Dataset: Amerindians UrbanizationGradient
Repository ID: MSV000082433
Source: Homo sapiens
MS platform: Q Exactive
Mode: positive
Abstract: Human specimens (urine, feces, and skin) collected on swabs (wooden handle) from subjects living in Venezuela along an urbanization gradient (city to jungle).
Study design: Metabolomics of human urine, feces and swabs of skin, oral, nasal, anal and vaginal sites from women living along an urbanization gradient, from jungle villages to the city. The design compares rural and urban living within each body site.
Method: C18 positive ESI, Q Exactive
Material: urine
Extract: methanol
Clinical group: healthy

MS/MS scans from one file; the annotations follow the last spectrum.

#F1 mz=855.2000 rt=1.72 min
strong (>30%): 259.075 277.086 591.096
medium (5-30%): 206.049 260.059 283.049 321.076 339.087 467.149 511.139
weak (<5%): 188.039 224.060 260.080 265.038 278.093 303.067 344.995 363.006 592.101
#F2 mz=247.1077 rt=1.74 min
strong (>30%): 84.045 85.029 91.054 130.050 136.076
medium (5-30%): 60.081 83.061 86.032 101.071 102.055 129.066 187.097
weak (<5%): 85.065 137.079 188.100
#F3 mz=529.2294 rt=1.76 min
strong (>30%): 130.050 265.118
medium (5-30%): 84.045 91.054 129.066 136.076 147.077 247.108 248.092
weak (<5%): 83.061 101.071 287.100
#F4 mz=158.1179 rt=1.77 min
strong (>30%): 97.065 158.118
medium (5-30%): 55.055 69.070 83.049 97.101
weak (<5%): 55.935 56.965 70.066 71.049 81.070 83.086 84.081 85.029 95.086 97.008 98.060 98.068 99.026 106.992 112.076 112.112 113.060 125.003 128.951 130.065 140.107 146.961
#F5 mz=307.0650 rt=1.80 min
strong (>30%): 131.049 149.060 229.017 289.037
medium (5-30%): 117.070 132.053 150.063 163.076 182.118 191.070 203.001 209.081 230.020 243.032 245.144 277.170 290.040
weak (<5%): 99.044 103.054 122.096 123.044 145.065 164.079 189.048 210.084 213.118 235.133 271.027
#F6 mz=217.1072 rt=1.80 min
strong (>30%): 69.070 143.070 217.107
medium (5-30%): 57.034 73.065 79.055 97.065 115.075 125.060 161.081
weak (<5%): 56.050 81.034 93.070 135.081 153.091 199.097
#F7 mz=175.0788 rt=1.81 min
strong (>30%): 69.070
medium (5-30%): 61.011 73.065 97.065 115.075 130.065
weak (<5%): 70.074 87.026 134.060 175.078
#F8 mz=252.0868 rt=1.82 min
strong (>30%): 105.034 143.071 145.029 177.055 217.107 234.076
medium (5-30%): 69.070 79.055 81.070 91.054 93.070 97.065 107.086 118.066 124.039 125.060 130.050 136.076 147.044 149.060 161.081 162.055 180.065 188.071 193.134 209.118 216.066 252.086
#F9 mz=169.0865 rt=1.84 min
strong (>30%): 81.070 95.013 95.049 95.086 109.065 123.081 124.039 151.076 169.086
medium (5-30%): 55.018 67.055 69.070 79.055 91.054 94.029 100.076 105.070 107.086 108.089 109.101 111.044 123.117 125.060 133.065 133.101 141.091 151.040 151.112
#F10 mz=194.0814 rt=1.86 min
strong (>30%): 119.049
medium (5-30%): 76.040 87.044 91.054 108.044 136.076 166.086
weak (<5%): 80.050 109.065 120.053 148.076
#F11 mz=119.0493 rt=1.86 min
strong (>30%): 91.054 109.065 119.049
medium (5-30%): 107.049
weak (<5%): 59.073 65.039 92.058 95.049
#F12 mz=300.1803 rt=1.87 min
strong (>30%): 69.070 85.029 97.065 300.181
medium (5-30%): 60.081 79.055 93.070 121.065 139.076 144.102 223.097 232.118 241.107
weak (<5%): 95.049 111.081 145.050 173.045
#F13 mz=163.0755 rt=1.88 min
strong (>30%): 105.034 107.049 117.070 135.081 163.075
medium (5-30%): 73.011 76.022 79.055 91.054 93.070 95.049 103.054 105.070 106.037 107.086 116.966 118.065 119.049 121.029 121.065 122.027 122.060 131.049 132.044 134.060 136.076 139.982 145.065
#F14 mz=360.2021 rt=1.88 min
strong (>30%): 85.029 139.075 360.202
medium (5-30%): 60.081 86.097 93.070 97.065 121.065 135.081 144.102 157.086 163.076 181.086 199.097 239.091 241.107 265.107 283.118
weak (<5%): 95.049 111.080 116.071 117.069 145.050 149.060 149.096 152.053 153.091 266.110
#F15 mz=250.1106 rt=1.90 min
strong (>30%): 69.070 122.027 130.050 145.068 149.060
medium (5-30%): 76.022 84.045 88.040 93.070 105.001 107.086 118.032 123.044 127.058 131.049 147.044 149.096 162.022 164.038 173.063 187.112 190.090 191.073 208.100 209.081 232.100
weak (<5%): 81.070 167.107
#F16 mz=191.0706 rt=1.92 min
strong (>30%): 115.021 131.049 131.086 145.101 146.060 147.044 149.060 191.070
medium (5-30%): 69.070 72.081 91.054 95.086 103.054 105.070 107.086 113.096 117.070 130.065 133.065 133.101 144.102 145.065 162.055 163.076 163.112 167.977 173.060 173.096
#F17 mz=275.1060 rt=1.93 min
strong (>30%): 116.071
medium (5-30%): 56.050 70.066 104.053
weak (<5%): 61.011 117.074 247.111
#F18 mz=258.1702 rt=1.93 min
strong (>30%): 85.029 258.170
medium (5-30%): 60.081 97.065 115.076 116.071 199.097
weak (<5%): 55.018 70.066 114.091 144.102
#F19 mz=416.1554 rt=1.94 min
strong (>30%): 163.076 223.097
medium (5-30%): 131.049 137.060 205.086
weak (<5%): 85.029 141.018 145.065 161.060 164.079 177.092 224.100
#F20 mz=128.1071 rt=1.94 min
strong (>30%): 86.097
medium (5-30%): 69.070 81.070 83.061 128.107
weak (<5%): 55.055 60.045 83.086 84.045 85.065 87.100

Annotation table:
F1 (855.2000): Unknown.
F2 (247.1077): C13H16N2O4, seen as [M+H-H2O]+; assigned to Phenylacetylglutamine, NC(=O)CCC(NC(=O)Cc1ccccc1)C(=O)O. Class: Carboxylic acids and derivatives. Confidence 0.90.
Annotated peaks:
  60.081: C3H10N+
  83.061: C4H7N2+
  84.045: C4H6NO+
  85.029: C4H5O2+
  91.054: C7H7+ benzyl/tropylium
  101.071: C4H9N2O+
  102.055: C4H8NO2+
  129.066: C5H9N2O2+
  130.050: C5H8NO3+ from *C(CCC(N)=O)C(=O)O
  136.076: C8H10NO+ from *NC(=O)Cc1ccccc1
Structure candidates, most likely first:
  Phenylacetylglutamine, NC(=O)CCC(NC(=O)Cc1ccccc1)C(=O)O as [M+H-H2O]+ 0.90
  Antineoplaston A10, O=C1CCC(NC(=O)Cc2ccccc2)C(=O)N1 as [M+H]+ 0.07
  other 0.03
F3 (529.2294): Composition C26H33N4O8+; not identified further.
Annotated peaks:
  84.045: C4H6NO+
  91.054: C7H7+
  129.066: C5H9N2O2+
  130.050: C5H8NO3+
  136.076: C8H10NO+
  147.077: C5H11N2O3+
  247.108: C13H15N2O3+
  248.092: C13H14NO4+
  265.118: C13H17N2O4+
  287.100: C10H15N4O6+
Structure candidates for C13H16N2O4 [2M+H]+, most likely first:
  Phenylacetylglutamine, NC(=O)CCC(NC(=O)Cc1ccccc1)C(=O)O 0.30
  other 0.70
F4 (158.1179): Composition C8H16NO2+; not identified further. Confidence 0.99.
Annotated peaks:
  55.055: C4H7+
  69.070: C5H9+
  70.066: C4H8N+
  83.049: C5H7O+
  83.086: C6H11+
  95.086: C7H11+
  97.065: C6H9O+
  97.101: C7H13+
  112.112: C7H14N+
  140.107: C8H14NO+
  158.118: C8H16NO2+ precursor
F5 (307.0650): Unassigned.
F6 (217.1072): Tentative composition C10H17O5+. Confidence 0.59.
Annotated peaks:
  57.034: C3H5O+
  69.070: C5H9+
  73.065: C4H9O+
  79.055: C6H7+
  97.065: C6H9O+
  115.075: C6H11O2+
  125.060: C7H9O2+
  143.070: C7H11O3+
  161.081: C7H13O4+
  217.107: C10H17O5+ precursor
F7 (175.0788): Composition C8H15O2S+; not identified further.
Annotated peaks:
  61.011: C2H5S+
  69.070: C5H9+
  73.065: C4H9O+
  87.026: C4H7S+
  97.065: C6H9O+
  115.075: C6H11O2+
  175.078: C8H15O2S+ precursor
F8 (252.0868): Ion C12H14NO5+, likely [M+H]+ of C12H13NO5; structure open.
Annotated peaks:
  69.070: C5H9+
  79.055: C6H7+
  81.070: C6H9+
  91.054: C7H7+
  93.070: C7H9+
  97.065: C6H9O+
  105.034: C7H5O+
  107.086: C8H11+
  118.066: C8H8N+
  124.039: C6H6NO2+
  125.060: C7H9O2+
  130.050: C5H8NO3+
  136.076: C8H10NO+
  143.071: C7H11O3+
  145.029: C9H5O2+
  147.044: C9H7O2+
  149.060: C9H9O2+
  162.055: C9H8NO2+
  177.055: C10H9O3+
  180.065: C9H10NO3+
  188.071: C11H10NO2+
  216.066: C12H10NO3+
  234.076: C12H12NO4+
  252.086: C12H14NO5+ precursor
Structure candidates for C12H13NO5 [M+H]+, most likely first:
  Phenylacetylaspartic acid, O=C(O)CC(NC(=O)Cc1ccccc1)C(=O)O 0.18
  Prolipyrone C, CC(=CC(=O)NCC(=O)O)c1ccc(C)c(=O)o1 0.04
  N-feruloylglycine, COc1cc(C=CC(=O)NCC(=O)O)ccc1O 0.03
  other 0.75
F9 (169.0865): Composition C9H13O3+; not identified further.
Annotated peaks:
  55.018: C3H3O+
  67.055: C5H7+
  69.070: C5H9+
  79.055: C6H7+
  81.070: C6H9+
  91.054: C7H7+
  95.013: C5H3O2+
  95.049: C6H7O+
  95.086: C7H11+
  105.070: C8H9+
  107.086: C8H11+
  109.065: C7H9O+
  111.044: C6H7O2+
  123.081: C8H11O+
  125.060: C7H9O2+
  133.065: C9H9O+
  141.091: C8H13O2+
  151.076: C9H11O2+
  169.086: C9H13O3+ precursor
F10 (194.0814): Composition C10H12NO3+; not identified further. Confidence 1.00.
Annotated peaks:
  76.040: C2H6NO2+
  87.044: C4H7O2+
  91.054: C7H7+
  108.044: C6H6NO+
  119.049: C8H7O+
  136.076: C8H10NO+
  166.086: C9H12NO2+
F11 (119.0493): Composition C8H7O+; not identified further.
Annotated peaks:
  91.054: C7H7+
  119.049: C8H7O+ precursor
F12 (300.1803): Fragments are those of a acylcarnitine. Mass fits CAR 8:2;O, C15H25NO5, as [M+H]+.
Annotated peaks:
  60.081: C3H10N+
  69.070: C5H9+
  79.055: C6H7+
  85.029: C4H5O2+
  93.070: C7H9+
  97.065: C6H9O+
  121.065: C8H9O+
  139.076: C8H11O2+
  144.102: C7H14NO2+
  173.045: C7H9O5+
  223.097: C12H15O4+
  232.118: C10H18NO5+
  241.107: C12H17O5+
  300.181: C15H26NO5+ precursor
F13 (163.0755): Composition C10H11O2+; not identified further. Possibly formed in the source.
Annotated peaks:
  79.055: C6H7+
  91.054: C7H7+
  93.070: C7H9+
  95.049: C6H7O+
  103.054: C8H7+
  105.034: C7H5O+
  105.070: C8H9+
  107.049: C7H7O+
  107.086: C8H11+
  117.070: C9H9+
  119.049: C8H7O+
  121.029: C7H5O2+
  121.065: C8H9O+
  131.049: C9H7O+
  135.081: C9H11O+
  145.065: C10H9O+
  163.075: C10H11O2+ precursor
F14 (360.2021): Ion C17H30NO7+, likely [M+H]+ of C17H29NO7; structure open. Class: Fatty Acyls. Confidence 0.93.
Annotated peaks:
  60.081: C3H10N+
  85.029: C4H5O2+
  86.097: C5H12N+
  93.070: C7H9+
  95.049: C6H7O+
  97.065: C6H9O+
  111.080: C7H11O+
  116.071: C5H10NO2+
  117.069: C9H9+
  121.065: C8H9O+
  135.081: C9H11O+
  139.075: C8H11O2+
  144.102: C7H14NO2+
  145.050: C6H9O4+
  149.060: C9H9O2+
  149.096: C10H13O+
  153.091: C9H13O2+
  157.086: C8H13O3+
  163.076: C10H11O2+
  181.086: C10H13O3+
  199.097: C10H15O4+
  241.107: C12H17O5+
  265.107: C14H17O5+
  283.118: C14H19O6+
  360.202: C17H30NO7+ precursor
F15 (250.1106): Ion C10H20NO4S+, likely [M+H]+ of C10H19NO4S; structure open. Class: Carboxylic acids and derivatives.
Annotated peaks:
  69.070: C5H9+
  76.022: C2H6NS+
  81.070: C6H9+
  84.045: C4H6NO+
  88.040: C3H6NO2+
  93.070: C7H9+
  105.001: C3H5O2S+
  107.086: C8H11+
  118.032: C4H8NOS+
  122.027: C3H8NO2S+
  123.044: C7H7O2+
  127.058: C7H11S+
  130.050: C5H8NO3+
  131.049: C9H7O+
  145.068: C7H13OS+
  149.060: C9H9O2+
  149.096: C10H13O+
  162.022: C5H8NO3S+
  164.038: C5H10NO3S+
  167.107: C10H15O2+
  173.063: C8H13O2S+
  190.090: C8H16NO2S+
  208.100: C8H18NO3S+
  232.100: C10H18NO3S+
F16 (191.0706): Composition C11H11O3+; not identified further. Confidence 1.00.
Annotated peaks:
  91.054: C7H7+
  103.054: C8H7+
  105.070: C8H9+
  107.086: C8H11+
  117.070: C9H9+
  131.049: C9H7O+
  133.065: C9H9O+
  145.065: C10H9O+
  147.044: C9H7O2+
  149.060: C9H9O2+
  163.076: C10H11O2+
  173.060: C11H9O2+
  191.070: C11H11O3+ precursor
Structure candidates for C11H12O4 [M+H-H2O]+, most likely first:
  5-(3,4-Dihydroxybenzyl)-4,5-dihydrofuran-2(3H)-one, O=C1CCC(Cc2ccc(O)c(O)c2)O1 0.20
  3-phenylpentanedioic acid, O=C(O)CC(CC(=O)O)c1ccccc1 0.05
  other 0.75
F17 (275.1060): Ion C11H19N2O4S+, likely [M+H]+ of C11H18N2O4S; structure open. Class: Carboxylic acids and derivatives. Confidence 1.00.
Annotated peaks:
  56.050: C3H6N+
  70.066: C4H8N+
  104.053: C4H10NS+
  116.071: C5H10NO2+
Structure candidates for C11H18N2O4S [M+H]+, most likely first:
  CSCCC(NC=O)C(=O)N1CCCC1C(=O)O (in silico) 0.23
  other 0.77
F18 (258.1702): Lipid: CAR 6:1 (C13H23NO4, [M+H]+).
Annotated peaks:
  60.081: C3H10N+
  85.029: C4H5O2+
  97.065: C6H9O+
  115.076: C6H11O2+
  116.071: C5H10NO2+
  199.097: C10H15O4+
  258.170: C13H24NO4+ precursor
F19 (416.1554): Ion C18H26NO10+, likely [M+NH4]+ of C18H22O10; structure open. Class: Organooxygen compounds.
Annotated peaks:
  131.049: C9H7O+
  137.060: C8H9O2+
  163.076: C10H11O2+
  205.086: C12H13O3+
  223.097: C12H15O4+
Structure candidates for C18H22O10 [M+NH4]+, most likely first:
  COc1cc(CC2CCC(=O)O2)ccc1OC1OC(C(=O)O)C(O)C(O)C1O 0.25
  COc1ccc(CC2CCC(=O)O2)cc1OC1OC(C(=O)O)C(O)C(O)C1O 0.07
  other 0.68
F20 (128.1071): Composition C7H14NO+; not identified further. Confidence 1.00.
Annotated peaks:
  55.055: C4H7+
  69.070: C5H9+
  81.070: C6H9+
  86.097: C5H12N+
  128.107: C7H14NO+ precursor
Structure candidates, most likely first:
  3-Amino-5-methylhexanoic acid, CC(C)CC(N)CC(=O)O as [M+H-H2O]+ 0.24
  4-butylazetidin-2-one, CCCCC1CC(=O)N1 as [M+H]+ 0.05
  3-Amino-4-methylhexanoic acid, CCC(C)C(N)CC(=O)O as [M+H-H2O]+ 0.04
  4-(2-methylpropyl)azetidin-2-one, CC(C)CC1CC(=O)N1 as [M+H]+ 0.03
  other 0.64
